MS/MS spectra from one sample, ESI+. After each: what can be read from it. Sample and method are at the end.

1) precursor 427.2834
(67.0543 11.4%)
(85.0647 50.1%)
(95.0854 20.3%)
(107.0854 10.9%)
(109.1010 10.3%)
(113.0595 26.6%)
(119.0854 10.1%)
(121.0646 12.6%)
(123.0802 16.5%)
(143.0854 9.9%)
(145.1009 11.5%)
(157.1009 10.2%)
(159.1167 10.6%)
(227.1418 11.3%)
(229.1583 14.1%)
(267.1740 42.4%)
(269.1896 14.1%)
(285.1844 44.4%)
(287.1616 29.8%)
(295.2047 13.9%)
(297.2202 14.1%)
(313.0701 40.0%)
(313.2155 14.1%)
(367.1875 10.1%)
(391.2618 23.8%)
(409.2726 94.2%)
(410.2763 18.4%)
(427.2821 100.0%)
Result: Ion formula C27H39O4+; adduct and structure open. Estimated probability 1.00. Eluted at 5.0 min.
Fragment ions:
- 427.2821 precursor
- 409.2726 C27H37O3+ (H2O lost)
- 391.2618 C27H35O2+ (2 H2O lost)
- 313.2155 C21H29O2+ (C6H10O2 lost)
- 297.2202 C21H29O+ (C6H10O3 lost)
- 295.2047 C21H27O+ (C6H12O3 lost)
- 285.1844 C19H25O2+ (C8H14O2 lost)
- 269.1896 C19H25O+ (C8H14O3 lost)
- 267.1740 C19H23O+ (C8H16O3 lost)
- 229.1583 C16H21O+ (C11H18O3 lost)
- 227.1418 C16H19O+
- 159.1167 C12H15+
- 157.1009 C12H13+
- 145.1009 C11H13+
- 143.0854 C11H11+
- 123.0802 C8H11O+
- 121.0646 C8H9O+
- 119.0854 C9H11+
- 113.0595 C6H9O2+
- 109.1010 C8H13+
- 107.0854 C8H11+
- 95.0854 C7H11+
- 85.0647 C5H9O+
- 67.0543 C5H7+

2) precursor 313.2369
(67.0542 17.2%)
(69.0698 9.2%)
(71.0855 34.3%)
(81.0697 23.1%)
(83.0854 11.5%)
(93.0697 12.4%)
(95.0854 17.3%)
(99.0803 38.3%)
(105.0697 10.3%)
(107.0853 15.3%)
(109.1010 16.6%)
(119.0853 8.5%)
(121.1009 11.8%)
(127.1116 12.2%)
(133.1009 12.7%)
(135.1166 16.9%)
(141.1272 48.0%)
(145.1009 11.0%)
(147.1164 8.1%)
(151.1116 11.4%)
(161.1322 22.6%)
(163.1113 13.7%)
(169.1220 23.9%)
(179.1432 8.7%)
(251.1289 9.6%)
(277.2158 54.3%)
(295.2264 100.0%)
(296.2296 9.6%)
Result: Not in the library, but it fragments like FA 18:2;O offset by +15.9949 = +O. Likely C18H32O4, observed as [M+H]+. The link is tentative. Eluted at 5.1 min.
Fragment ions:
- 295.2264 C18H31O3+ (H2O lost)
- 277.2158 C18H29O2+ (2 H2O lost)
- 179.1432 C12H19O+ (C6H14O3 lost)
- 169.1220 C10H17O2+ (C8H16O2 lost)
- 163.1113 C11H15O+ (C7H18O3 lost)
- 161.1322 C12H17+ (C6H16O4 lost)
- 151.1116 C10H15O+ (C8H18O3 lost)
- 147.1164 C11H15+ (C7H18O4 lost)
- 145.1009 C11H13+ (C7H20O4 lost)
- 135.1166 C10H15+ (C8H18O4 lost)
- 133.1009 C10H13+ (C8H20O4 lost)
- 127.1116 C8H15O+ (C10H18O3 lost)
- 119.0853 C9H11+ (C9H22O4 lost)
- 109.1010 C8H13+
- 107.0853 C8H11+
- 105.0697 C8H9+
- 99.0803 C6H11O+
- 95.0854 C7H11+
- 93.0697 C7H9+
- 83.0854 C6H11+
- 81.0697 C6H9+
- 71.0855 C5H11+
- 69.0698 C5H9+
- 67.0542 C5H7+

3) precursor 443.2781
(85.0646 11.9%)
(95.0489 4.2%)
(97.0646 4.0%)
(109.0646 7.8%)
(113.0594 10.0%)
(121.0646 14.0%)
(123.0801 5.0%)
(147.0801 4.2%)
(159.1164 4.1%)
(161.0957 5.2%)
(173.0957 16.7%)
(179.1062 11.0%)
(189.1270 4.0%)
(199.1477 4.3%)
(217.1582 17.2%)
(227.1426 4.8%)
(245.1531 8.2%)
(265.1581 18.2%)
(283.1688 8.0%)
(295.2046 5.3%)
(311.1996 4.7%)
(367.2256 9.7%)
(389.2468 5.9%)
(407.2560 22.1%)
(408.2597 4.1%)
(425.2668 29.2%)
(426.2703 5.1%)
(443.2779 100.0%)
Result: Ion formula C27H39O5+; adduct and structure open. Estimated probability 1.00. Eluted at 5.1 min.
Fragment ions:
- 443.2779 precursor
- 425.2668 C27H37O4+ (H2O lost)
- 407.2560 C27H35O3+ (2 H2O lost)
- 389.2468 C27H33O2+ (3 H2O lost)
- 367.2256 C24H31O3+ (C3H8O2 lost)
- 311.1996 C21H27O2+ (C6H12O3 lost)
- 295.2046 C21H27O+ (C6H12O4 lost)
- 283.1688 C19H23O2+ (C8H16O3 lost)
- 265.1581 C19H21O+ (C8H18O4 lost)
- 245.1531 C16H21O2+ (C11H18O3 lost)
- 227.1426 C16H19O+
- 217.1582 C15H21O+
- 199.1477 C15H19+
- 189.1270 C13H17O+
- 179.1062 C11H15O2+
- 173.0957 C12H13O+
- 161.0957 C11H13O+
- 159.1164 C12H15+
- 147.0801 C10H11O+
- 123.0801 C8H11O+
- 121.0646 C8H9O+
- 113.0594 C6H9O2+
- 109.0646 C7H9O+
- 97.0646 C6H9O+
- 95.0489 C6H7O+
- 85.0646 C5H9O+

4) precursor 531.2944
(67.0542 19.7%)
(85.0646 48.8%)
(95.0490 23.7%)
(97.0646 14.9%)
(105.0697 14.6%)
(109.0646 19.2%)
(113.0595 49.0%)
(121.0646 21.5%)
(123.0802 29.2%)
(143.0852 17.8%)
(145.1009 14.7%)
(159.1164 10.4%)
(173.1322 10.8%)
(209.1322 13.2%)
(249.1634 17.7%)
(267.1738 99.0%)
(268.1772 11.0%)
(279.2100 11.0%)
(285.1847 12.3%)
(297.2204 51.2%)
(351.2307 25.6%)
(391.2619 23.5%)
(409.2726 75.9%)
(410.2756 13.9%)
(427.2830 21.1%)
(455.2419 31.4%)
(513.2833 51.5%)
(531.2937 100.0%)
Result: Ion formula C30H43O8+; adduct and structure open. Estimated probability 0.98. Eluted at 5.1 min.
Fragment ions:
- 531.2937 precursor
- 513.2833 C30H41O7+ (H2O lost)
- 455.2419 C27H35O6+ (C3H8O2 lost)
- 427.2830 C27H39O4+ (C3H4O4 lost)
- 409.2726 C27H37O3+ (C3H6O5 lost)
- 391.2619 C27H35O2+ (C3H8O6 lost)
- 351.2307 C24H31O2+ (C6H12O6 lost)
- 297.2204 C21H29O+
- 285.1847 C19H25O2+
- 279.2100 C21H27+
- 267.1738 C19H23O+
- 249.1634 C19H21+
- 209.1322 C16H17+
- 173.1322 C13H17+
- 159.1164 C12H15+
- 145.1009 C11H13+
- 143.0852 C11H11+
- 123.0802 C8H11O+
- 121.0646 C8H9O+
- 113.0595 C6H9O2+
- 109.0646 C7H9O+
- 105.0697 C8H9+
- 97.0646 C6H9O+
- 95.0490 C6H7O+
- 85.0646 C5H9O+
- 67.0542 C5H7+

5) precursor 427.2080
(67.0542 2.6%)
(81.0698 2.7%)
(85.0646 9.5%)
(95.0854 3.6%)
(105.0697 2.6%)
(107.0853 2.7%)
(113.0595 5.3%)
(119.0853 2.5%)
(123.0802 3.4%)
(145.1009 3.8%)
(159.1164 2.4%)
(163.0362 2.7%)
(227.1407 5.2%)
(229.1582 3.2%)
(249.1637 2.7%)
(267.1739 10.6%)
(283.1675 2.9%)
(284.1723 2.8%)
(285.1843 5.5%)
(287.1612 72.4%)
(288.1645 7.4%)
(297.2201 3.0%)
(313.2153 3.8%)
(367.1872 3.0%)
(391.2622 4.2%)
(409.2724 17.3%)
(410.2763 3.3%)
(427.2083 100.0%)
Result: C23H32NaO6+; most likely C23H32O6 as [M+Na]+. No structure assigned. Estimated probability 0.94. Eluted at 5.2 min.
Fragment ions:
- 427.2083 precursor
- 367.1872 C21H28NaO4+ (C2H4O2 lost)
- 313.2153 C21H29O2+ (C2H3NaO4 lost)
- 297.2201 C21H29O+ (C2H3NaO5 lost)
- 287.1612 C16H24NaO3+ (C7H8O3 lost)
- 285.1843 C19H25O2+ (C4H7NaO4 lost)
- 267.1739 C19H23O+ (C4H9NaO5 lost)
- 229.1582 C16H21O+ (C7H11NaO5 lost)
- 227.1407 C14H20NaO+
- 145.1009 C11H13+
- 123.0802 C8H11O+
- 113.0595 C6H9O2+
- 95.0854 C7H11+
- 85.0646 C5H9O+

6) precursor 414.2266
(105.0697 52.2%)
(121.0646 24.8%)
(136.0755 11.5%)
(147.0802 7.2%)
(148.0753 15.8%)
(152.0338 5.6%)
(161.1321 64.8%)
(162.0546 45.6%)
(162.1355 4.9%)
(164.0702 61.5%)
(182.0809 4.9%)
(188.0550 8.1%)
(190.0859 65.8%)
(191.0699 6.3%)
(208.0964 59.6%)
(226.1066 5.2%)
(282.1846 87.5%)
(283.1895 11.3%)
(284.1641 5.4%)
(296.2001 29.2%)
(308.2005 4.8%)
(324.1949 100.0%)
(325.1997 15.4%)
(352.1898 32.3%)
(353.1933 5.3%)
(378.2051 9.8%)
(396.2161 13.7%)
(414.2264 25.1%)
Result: Ion formula C24H32NO5+; adduct and structure open. Estimated probability 0.99. Eluted at 5.2 min.
Fragment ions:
- 414.2264 precursor
- 396.2161 C24H30NO4+ (H2O lost)
- 378.2051 C24H28NO3+ (2 H2O lost)
- 352.1898 C22H26NO3+ (C2H6O2 lost)
- 324.1949 C21H26NO2+ (C3H6O3 lost)
- 308.2005 C21H26NO+ (C3H6O4 lost)
- 296.2001 C20H26NO+ (C4H6O4 lost)
- 284.1641 C18H22NO2+ (C6H10O3 lost)
- 282.1846 C19H24NO+ (C5H8O4 lost)
- 226.1066 C11H16NO4+ (C13H16O lost)
- 208.0964 C11H14NO3+
- 191.0699 C11H11O3+
- 190.0859 C11H12NO2+
- 188.0550 C7H10NO5+
- 182.0809 C9H12NO3+
- 164.0702 C9H10NO2+
- 162.0546 C9H8NO2+
- 161.1321 C12H17+
- 152.0338 C7H6NO3+
- 148.0753 C9H10NO+
- 147.0802 C10H11O+
- 136.0755 C8H10NO+
- 121.0646 C8H9O+
- 105.0697 C8H9+

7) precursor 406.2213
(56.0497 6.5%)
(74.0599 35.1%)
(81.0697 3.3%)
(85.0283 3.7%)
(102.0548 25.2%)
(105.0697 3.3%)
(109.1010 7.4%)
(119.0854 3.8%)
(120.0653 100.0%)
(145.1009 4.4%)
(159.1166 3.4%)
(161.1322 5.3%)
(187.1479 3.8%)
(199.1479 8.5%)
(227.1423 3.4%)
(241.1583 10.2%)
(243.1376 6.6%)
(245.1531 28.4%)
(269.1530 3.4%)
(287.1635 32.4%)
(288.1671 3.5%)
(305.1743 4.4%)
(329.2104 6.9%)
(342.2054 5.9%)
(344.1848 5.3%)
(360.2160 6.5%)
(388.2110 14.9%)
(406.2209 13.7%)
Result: C22H32NO6+; most likely C22H31NO6 as [M+H]+. No structure assigned. Estimated probability 0.78. Eluted at 5.2 min.
Fragment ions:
- 406.2209 precursor
- 388.2110 C22H30NO5+ (H2O lost)
- 360.2160 C21H30NO4+ (CH2O2 lost)
- 344.1848 C20H26NO4+ (C2H6O2 lost)
- 342.2054 C21H28NO3+ (CH2O2 + H2O lost)
- 329.2104 C21H29O3+ (CH3NO3 lost)
- 305.1743 C18H25O4+ (C4H7NO2 lost)
- 287.1635 C18H23O3+ (C4H9NO3 lost)
- 245.1531 C16H21O2+ (C6H11NO4 lost)
- 243.1376 C16H19O2+ (C6H13NO4 lost)
- 241.1583 C17H21O+ (C5H11NO5 lost)
- 199.1479 C15H19+
- 161.1322 C12H17+
- 145.1009 C11H13+
- 120.0653 C4H10NO3+
- 109.1010 C8H13+
- 102.0548 C4H8NO2+
- 74.0599 C3H8NO+
- 56.0497 C3H6N+

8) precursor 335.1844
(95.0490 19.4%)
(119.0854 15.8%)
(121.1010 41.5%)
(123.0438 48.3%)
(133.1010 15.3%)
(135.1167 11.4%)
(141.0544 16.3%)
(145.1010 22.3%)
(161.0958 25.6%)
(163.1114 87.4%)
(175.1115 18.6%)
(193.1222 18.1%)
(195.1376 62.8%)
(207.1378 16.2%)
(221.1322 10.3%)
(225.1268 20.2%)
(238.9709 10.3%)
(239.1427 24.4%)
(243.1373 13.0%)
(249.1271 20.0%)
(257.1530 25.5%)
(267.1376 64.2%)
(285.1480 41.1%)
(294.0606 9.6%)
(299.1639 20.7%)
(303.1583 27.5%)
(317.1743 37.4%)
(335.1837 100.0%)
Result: Ion formula C19H27O5+; adduct and structure open. Estimated probability 1.00. Eluted at 5.2 min.
Fragment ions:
- 335.1837 precursor
- 317.1743 C19H25O4+ (H2O lost)
- 303.1583 C18H23O4+ (CH4O lost)
- 299.1639 C19H23O3+ (2 H2O lost)
- 285.1480 C18H21O3+ (CH6O2 lost)
- 267.1376 C18H19O2+ (CH8O3 lost)
- 257.1530 C17H21O2+ (C2H6O3 lost)
- 249.1271 C18H17O+ (CH10O4 lost)
- 243.1373 C16H19O2+ (C3H8O3 lost)
- 239.1427 C17H19O+ (C2H8O4 lost)
- 225.1268 C16H17O+ (C3H10O4 lost)
- 221.1322 C17H17+ (C2H10O5 lost)
- 207.1378 C13H19O2+ (C6H8O3 lost)
- 195.1376 C12H19O2+ (C7H8O3 lost)
- 193.1222 C12H17O2+ (C7H10O3 lost)
- 175.1115 C12H15O+ (C7H12O4 lost)
- 163.1114 C11H15O+ (C8H12O4 lost)
- 161.0958 C11H13O+ (C8H14O4 lost)
- 145.1010 C11H13+ (C8H14O5 lost)
- 141.0544 C7H9O3+ (C12H18O2 lost)
- 135.1167 C10H15+
- 133.1010 C10H13+
- 123.0438 C7H7O2+
- 119.0854 C9H11+
- 95.0490 C6H7O+

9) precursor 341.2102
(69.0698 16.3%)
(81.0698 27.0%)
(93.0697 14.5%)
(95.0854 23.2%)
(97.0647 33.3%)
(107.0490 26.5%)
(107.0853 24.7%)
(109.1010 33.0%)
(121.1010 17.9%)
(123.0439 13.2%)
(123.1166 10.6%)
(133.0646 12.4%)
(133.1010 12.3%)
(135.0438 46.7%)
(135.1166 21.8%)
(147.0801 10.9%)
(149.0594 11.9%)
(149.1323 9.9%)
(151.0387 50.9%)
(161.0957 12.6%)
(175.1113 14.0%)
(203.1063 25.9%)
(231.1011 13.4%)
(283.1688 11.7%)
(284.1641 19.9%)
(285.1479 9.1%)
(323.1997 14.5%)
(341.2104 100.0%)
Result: Ion formula C22H29O3+; adduct and structure open. Estimated probability 1.00. Eluted at 5.2 min.
Fragment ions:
- 341.2104 precursor
- 323.1997 C22H27O2+ (H2O lost)
- 285.1479 C18H21O3+ (C4H8 lost)
- 283.1688 C19H23O2+ (C3H6O lost)
- 231.1011 C14H15O3+ (C8H14 lost)
- 203.1063 C13H15O2+ (C9H14O lost)
- 175.1113 C12H15O+ (C10H14O2 lost)
- 161.0957 C11H13O+ (C11H16O2 lost)
- 151.0387 C8H7O3+ (C14H22 lost)
- 149.1323 C11H17+ (C11H12O3 lost)
- 149.0594 C9H9O2+ (C13H20O lost)
- 147.0801 C10H11O+ (C12H18O2 lost)
- 135.1166 C10H15+
- 135.0438 C8H7O2+
- 133.1010 C10H13+
- 133.0646 C9H9O+
- 123.1166 C9H15+
- 123.0439 C7H7O2+
- 109.1010 C8H13+
- 107.0853 C8H11+
- 107.0490 C7H7O+
- 97.0647 C6H9O+
- 95.0854 C7H11+
- 93.0697 C7H9+
- 81.0698 C6H9+
- 69.0698 C5H9+

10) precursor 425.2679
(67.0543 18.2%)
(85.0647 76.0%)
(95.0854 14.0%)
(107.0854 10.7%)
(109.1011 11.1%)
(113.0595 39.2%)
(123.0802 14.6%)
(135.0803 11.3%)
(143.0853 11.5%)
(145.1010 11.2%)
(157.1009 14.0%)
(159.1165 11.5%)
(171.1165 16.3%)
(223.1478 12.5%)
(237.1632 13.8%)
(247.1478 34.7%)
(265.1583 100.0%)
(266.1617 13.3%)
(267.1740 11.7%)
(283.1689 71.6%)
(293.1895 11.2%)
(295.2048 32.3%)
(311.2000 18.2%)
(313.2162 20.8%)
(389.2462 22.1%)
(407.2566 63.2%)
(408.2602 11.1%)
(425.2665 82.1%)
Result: Tentative composition C27H37O4+. Estimated probability 0.83. Eluted at 5.2 min.
Fragment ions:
- 425.2665 precursor
- 407.2566 C27H35O3+ (H2O lost)
- 389.2462 C27H33O2+ (2 H2O lost)
- 313.2162 C21H29O2+ (C6H8O2 lost)
- 311.2000 C21H27O2+ (C6H10O2 lost)
- 295.2048 C21H27O+ (C6H10O3 lost)
- 293.1895 C21H25O+ (C6H12O3 lost)
- 283.1689 C19H23O2+ (C8H14O2 lost)
- 267.1740 C19H23O+ (C8H14O3 lost)
- 265.1583 C19H21O+ (C8H16O3 lost)
- 247.1478 C19H19+ (C8H18O4 lost)
- 237.1632 C18H21+ (C9H16O4 lost)
- 223.1478 C17H19+
- 171.1165 C13H15+
- 159.1165 C12H15+
- 157.1009 C12H13+
- 145.1010 C11H13+
- 143.0853 C11H11+
- 135.0803 C9H11O+
- 123.0802 C8H11O+
- 113.0595 C6H9O2+
- 109.1011 C8H13+
- 107.0854 C8H11+
- 95.0854 C7H11+
- 85.0647 C5H9O+
- 67.0543 C5H7+

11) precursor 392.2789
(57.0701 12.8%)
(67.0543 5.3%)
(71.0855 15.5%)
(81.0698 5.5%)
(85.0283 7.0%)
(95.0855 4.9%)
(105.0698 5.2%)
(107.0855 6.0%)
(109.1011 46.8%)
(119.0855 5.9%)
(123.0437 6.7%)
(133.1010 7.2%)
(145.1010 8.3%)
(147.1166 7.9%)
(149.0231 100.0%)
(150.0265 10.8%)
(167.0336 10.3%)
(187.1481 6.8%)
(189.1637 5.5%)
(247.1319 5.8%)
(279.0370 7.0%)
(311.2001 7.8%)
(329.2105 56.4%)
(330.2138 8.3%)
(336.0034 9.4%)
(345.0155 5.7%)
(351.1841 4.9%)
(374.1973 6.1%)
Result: C23H38NO4+; most likely C23H34O4 as [M+NH4]+. No structure assigned. Estimated probability 0.98. Eluted at 5.2 min.
Fragment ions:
- 329.2105 C21H29O3+ (C2H9NO lost)
- 311.2001 C21H27O2+ (C2H11NO2 lost)
- 247.1319 C15H19O3+ (C8H19NO lost)
- 189.1637 C14H21+
- 187.1481 C14H19+
- 167.0336 C8H7O4+
- 149.0231 C8H5O3+
- 147.1166 C11H15+
- 145.1010 C11H13+
- 133.1010 C10H13+
- 123.0437 C7H7O2+
- 119.0855 C9H11+
- 109.1011 C8H13+
- 107.0855 C8H11+
- 105.0698 C8H9+
- 95.0855 C7H11+
- 85.0283 C4H5O2+
- 81.0698 C6H9+
- 71.0855 C5H11+
- 67.0543 C5H7+
- 57.0701 C4H9+

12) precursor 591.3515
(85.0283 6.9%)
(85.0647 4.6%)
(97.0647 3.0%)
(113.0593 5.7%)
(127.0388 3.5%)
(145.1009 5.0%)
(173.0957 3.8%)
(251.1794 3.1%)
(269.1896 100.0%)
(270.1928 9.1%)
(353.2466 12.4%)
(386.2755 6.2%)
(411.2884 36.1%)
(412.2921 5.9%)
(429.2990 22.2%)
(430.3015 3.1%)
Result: C33H51O9+; most likely C33H50O9 as [M+H]+. No structure assigned. Estimated probability 0.98. Eluted at 5.3 min.
Fragment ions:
- 429.2990 C27H41O4+ (C6H10O5 lost)
- 411.2884 C27H39O3+ (C6H12O6 lost)
- 353.2466 C24H33O2+
- 269.1896 C19H25O+
- 145.1009 C11H13+
- 113.0593 C6H9O2+
- 85.0647 C5H9O+
- 85.0283 C4H5O2+

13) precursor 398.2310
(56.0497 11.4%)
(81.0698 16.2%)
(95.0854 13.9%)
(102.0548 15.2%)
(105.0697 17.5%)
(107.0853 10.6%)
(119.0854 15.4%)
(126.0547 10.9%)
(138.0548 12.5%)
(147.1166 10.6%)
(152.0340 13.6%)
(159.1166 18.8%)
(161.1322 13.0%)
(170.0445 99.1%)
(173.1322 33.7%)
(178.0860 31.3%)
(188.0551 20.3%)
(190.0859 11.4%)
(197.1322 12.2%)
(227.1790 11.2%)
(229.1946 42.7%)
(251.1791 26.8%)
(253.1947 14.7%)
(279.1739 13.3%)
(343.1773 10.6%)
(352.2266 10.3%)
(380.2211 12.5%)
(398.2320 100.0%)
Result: Ion formula C24H32NO4+; adduct and structure open. Estimated probability 1.00. Eluted at 5.3 min.
Fragment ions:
- 398.2320 precursor
- 380.2211 C24H30NO3+ (H2O lost)
- 352.2266 C23H30NO2+ (CH2O2 lost)
- 343.1773 C20H25NO4+•
- 279.1739 C20H23O+ (C4H9NO3 lost)
- 253.1947 C19H25+ (C5H7NO4 lost)
- 251.1791 C19H23+ (C5H9NO4 lost)
- 229.1946 C17H25+ (C7H7NO4 lost)
- 227.1790 C17H23+ (C7H9NO4 lost)
- 197.1322 C15H17+
- 190.0859 C11H12NO2+
- 178.0860 C10H12NO2+
- 173.1322 C13H17+
- 170.0445 C7H8NO4+
- 161.1322 C12H17+
- 159.1166 C12H15+
- 152.0340 C7H6NO3+
- 147.1166 C11H15+
- 138.0548 C7H8NO2+
- 126.0547 C6H8NO2+
- 119.0854 C9H11+
- 107.0853 C8H11+
- 105.0697 C8H9+
- 102.0548 C4H8NO2+
- 95.0854 C7H11+
- 81.0698 C6H9+
- 56.0497 C3H6N+

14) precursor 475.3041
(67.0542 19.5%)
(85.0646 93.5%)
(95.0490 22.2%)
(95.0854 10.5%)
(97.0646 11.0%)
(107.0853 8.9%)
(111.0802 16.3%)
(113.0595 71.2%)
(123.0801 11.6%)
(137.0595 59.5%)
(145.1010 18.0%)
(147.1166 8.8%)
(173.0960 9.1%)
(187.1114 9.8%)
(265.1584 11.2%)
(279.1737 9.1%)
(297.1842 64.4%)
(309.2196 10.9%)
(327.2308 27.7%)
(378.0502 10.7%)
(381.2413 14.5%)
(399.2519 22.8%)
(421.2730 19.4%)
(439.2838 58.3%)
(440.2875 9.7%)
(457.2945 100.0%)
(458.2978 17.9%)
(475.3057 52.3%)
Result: Ion formula C28H43O6+; adduct and structure open. Estimated probability 0.99. Eluted at 5.3 min.
Fragment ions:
- 475.3057 precursor
- 457.2945 C28H41O5+ (H2O lost)
- 439.2838 C28H39O4+ (2 H2O lost)
- 421.2730 C28H37O3+ (3 H2O lost)
- 399.2519 C25H35O4+ (C3H8O2 lost)
- 381.2413 C25H33O3+ (C3H10O3 lost)
- 327.2308 C22H31O2+ (C6H12O4 lost)
- 297.1842 C20H25O2+ (C8H18O4 lost)
- 187.1114 C13H15O+
- 173.0960 C12H13O+
- 147.1166 C11H15+
- 145.1010 C11H13+
- 137.0595 C8H9O2+
- 123.0801 C8H11O+
- 113.0595 C6H9O2+
- 111.0802 C7H11O+
- 107.0853 C8H11+
- 97.0646 C6H9O+
- 95.0854 C7H11+
- 95.0490 C6H7O+
- 85.0646 C5H9O+
- 67.0542 C5H7+

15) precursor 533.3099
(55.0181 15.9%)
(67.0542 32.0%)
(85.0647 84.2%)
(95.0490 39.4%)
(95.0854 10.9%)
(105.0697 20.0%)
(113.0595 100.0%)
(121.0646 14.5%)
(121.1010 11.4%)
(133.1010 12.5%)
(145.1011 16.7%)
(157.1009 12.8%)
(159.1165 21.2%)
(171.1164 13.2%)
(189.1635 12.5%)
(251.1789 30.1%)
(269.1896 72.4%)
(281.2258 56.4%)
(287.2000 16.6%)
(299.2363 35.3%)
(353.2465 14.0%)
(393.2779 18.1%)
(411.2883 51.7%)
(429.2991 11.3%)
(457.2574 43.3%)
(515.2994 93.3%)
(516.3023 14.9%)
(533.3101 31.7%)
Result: Ion formula C30H45O8+; adduct and structure open. Estimated probability 0.99. Eluted at 5.3 min.
Fragment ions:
- 533.3101 precursor
- 515.2994 C30H43O7+ (H2O lost)
- 457.2574 C27H37O6+ (C3H8O2 lost)
- 429.2991 C27H41O4+ (C3H4O4 lost)
- 411.2883 C27H39O3+ (C3H6O5 lost)
- 393.2779 C27H37O2+ (C3H8O6 lost)
- 353.2465 C24H33O2+ (C6H12O6 lost)
- 299.2363 C21H31O+
- 287.2000 C19H27O2+
- 281.2258 C21H29+
- 269.1896 C19H25O+
- 251.1789 C19H23+
- 189.1635 C14H21+
- 171.1164 C13H15+
- 159.1165 C12H15+
- 157.1009 C12H13+
- 145.1011 C11H13+
- 133.1010 C10H13+
- 121.0646 C8H9O+
- 113.0595 C6H9O2+
- 105.0697 C8H9+
- 95.0854 C7H11+
- 95.0490 C6H7O+
- 85.0647 C5H9O+
- 67.0542 C5H7+
- 55.0181 C3H3O+

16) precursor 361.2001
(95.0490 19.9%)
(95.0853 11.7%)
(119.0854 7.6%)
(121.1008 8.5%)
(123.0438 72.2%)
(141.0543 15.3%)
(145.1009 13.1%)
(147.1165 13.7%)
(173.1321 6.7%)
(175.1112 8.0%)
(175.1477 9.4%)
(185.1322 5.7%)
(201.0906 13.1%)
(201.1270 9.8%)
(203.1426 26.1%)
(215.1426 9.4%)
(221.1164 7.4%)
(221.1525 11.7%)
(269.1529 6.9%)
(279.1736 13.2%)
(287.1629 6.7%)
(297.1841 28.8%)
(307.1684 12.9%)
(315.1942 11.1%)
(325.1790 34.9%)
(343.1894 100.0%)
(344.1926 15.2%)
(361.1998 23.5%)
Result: Ion formula C21H29O5+; adduct and structure open. Estimated probability 1.00. Eluted at 5.3 min.
Fragment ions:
- 361.1998 precursor
- 343.1894 C21H27O4+ (H2O lost)
- 325.1790 C21H25O3+ (2 H2O lost)
- 315.1942 C20H27O3+ (CH2O2 lost)
- 307.1684 C21H23O2+ (3 H2O lost)
- 297.1841 C20H25O2+ (CH2O2 + H2O lost)
- 287.1629 C18H23O3+ (C3H6O2 lost)
- 279.1736 C20H23O+ (CH6O4 lost)
- 269.1529 C18H21O2+ (C3H8O3 lost)
- 221.1525 C14H21O2+ (C7H8O3 lost)
- 221.1164 C13H17O3+ (C8H12O2 lost)
- 215.1426 C15H19O+ (C6H10O4 lost)
- 203.1426 C14H19O+ (C7H10O4 lost)
- 201.1270 C14H17O+ (C7H12O4 lost)
- 201.0906 C13H13O2+ (C8H16O3 lost)
- 185.1322 C14H17+ (C7H12O5 lost)
- 175.1477 C13H19+ (C8H10O5 lost)
- 175.1112 C12H15O+ (C9H14O4 lost)
- 173.1321 C13H17+ (C8H12O5 lost)
- 147.1165 C11H15+
- 145.1009 C11H13+
- 141.0543 C7H9O3+
- 123.0438 C7H7O2+
- 119.0854 C9H11+
- 95.0853 C7H11+
- 95.0490 C6H7O+

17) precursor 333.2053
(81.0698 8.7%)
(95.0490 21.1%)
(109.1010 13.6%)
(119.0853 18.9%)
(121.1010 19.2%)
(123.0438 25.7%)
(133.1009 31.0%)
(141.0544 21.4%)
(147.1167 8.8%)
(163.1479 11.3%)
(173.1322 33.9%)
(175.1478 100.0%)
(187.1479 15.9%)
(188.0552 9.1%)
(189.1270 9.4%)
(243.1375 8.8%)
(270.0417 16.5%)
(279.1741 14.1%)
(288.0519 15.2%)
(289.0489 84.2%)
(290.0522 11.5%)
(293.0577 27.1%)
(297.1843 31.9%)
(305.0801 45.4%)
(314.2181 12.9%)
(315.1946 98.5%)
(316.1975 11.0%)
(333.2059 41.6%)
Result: C20H29O4+; most likely C20H28O4 as [M+H]+. No structure assigned. Estimated probability 0.96. Eluted at 5.3 min.
Structure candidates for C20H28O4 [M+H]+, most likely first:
- 0.22 Marrubiin, CC1CC2OC(=O)C3(C)CCCC(C)(C23)C1(O)CCc1ccoc1
- 0.03 CC1=CCCC2C1(C)C(O)CC(C)C21CC(c2ccoc2)OC1O
- 0.75 something else
Fragment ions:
- 333.2059 precursor
- 315.1946 C20H27O3+ (H2O lost)
- 297.1843 C20H25O2+ (2 H2O lost)
- 279.1741 C20H23O+ (3 H2O lost)
- 243.1375 C16H19O2+ (C4H10O2 lost)
- 189.1270 C13H17O+ (C7H12O3 lost)
- 187.1479 C14H19+ (C6H10O4 lost)
- 175.1478 C13H19+ (C7H10O4 lost)
- 173.1322 C13H17+ (C7H12O4 lost)
- 163.1479 C12H19+ (C8H10O4 lost)
- 147.1167 C11H15+ (C9H14O4 lost)
- 141.0544 C7H9O3+ (C13H20O lost)
- 133.1009 C10H13+
- 123.0438 C7H7O2+
- 119.0853 C9H11+
- 109.1010 C8H13+
- 95.0490 C6H7O+
- 81.0698 C6H9+

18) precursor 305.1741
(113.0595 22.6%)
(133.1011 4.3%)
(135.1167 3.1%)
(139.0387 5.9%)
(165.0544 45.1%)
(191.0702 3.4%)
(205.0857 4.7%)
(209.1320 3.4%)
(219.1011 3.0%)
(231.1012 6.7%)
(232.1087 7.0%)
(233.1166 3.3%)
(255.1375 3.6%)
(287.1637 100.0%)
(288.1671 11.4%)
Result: Ion formula C18H25O4+; adduct and structure open. Estimated probability 1.00. Eluted at 5.4 min.
Fragment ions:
- 287.1637 C18H23O3+ (H2O lost)
- 231.1012 C14H15O3+ (C4H10O lost)
- 205.0857 C12H13O3+ (C6H12O lost)
- 165.0544 C9H9O3+ (C9H16O lost)
- 139.0387 C7H7O3+ (C11H18O lost)
- 133.1011 C10H13+ (C8H12O4 lost)
- 113.0595 C6H9O2+ (C12H16O2 lost)

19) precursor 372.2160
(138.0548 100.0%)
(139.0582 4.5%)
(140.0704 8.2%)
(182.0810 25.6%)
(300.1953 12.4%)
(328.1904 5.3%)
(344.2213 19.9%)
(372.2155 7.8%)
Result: Ion formula C22H30NO4+; adduct and structure open. Estimated probability 0.95. Eluted at 5.4 min.
Fragment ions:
- 372.2155 precursor
- 344.2213 C21H30NO3+ (CO lost)
- 328.1904 C20H26NO3+ (C2H4O lost)
- 300.1953 C19H26NO2+ (C3H4O2 lost)
- 182.0810 C9H12NO3+ (C13H18O lost)
- 140.0704 C7H10NO2+
- 138.0548 C7H8NO2+

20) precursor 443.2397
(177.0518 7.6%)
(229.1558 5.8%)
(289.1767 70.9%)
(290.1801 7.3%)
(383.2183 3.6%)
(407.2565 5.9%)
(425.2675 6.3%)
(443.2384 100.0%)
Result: C24H36NaO6+; most likely C24H36O6 as [M+Na]+. No structure assigned. Estimated probability 0.98. Eluted at 5.4 min.
Fragment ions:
- 443.2384 precursor
- 383.2183 C22H32NaO4+ (C2H4O2 lost)
- 289.1767 C16H26NaO3+ (C8H10O3 lost)
- 229.1558 C14H22NaO+
- 177.0518 C8H10NaO3+

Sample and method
Species: Alternaria
Instrument: Q Exactive
Study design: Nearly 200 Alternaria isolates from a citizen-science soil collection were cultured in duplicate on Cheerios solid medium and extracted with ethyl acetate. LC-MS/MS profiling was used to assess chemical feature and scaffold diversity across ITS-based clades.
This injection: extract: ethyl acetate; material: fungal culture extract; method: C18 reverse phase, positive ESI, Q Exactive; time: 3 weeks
Title: Chemical and Genetic Fungal Diversity
Keywords: LCMS, ALTERNARIA
